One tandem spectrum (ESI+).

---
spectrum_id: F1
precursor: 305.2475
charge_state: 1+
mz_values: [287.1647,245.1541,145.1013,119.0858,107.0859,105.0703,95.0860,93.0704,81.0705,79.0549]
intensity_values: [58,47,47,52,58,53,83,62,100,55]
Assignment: C20H33O2+; most likely C20H32O2 as [M+H]+. No structure assigned. Estimated probability 0.94. Observed at 471 s.
Assigned peaks: 145.1013: C11H13+; 119.0858: C9H11+; 107.0859: C8H11+; 105.0703: C8H9+; 95.0860: C7H11+; 93.0704: C7H9+; 81.0705: C6H9+; 79.0549: C6H7+

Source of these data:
Study organism: Lingulodinium
Acquired on: Q Exactive
Method: positive mode
Material: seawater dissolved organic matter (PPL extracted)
Setting: coastal pier, red tide bloom
Data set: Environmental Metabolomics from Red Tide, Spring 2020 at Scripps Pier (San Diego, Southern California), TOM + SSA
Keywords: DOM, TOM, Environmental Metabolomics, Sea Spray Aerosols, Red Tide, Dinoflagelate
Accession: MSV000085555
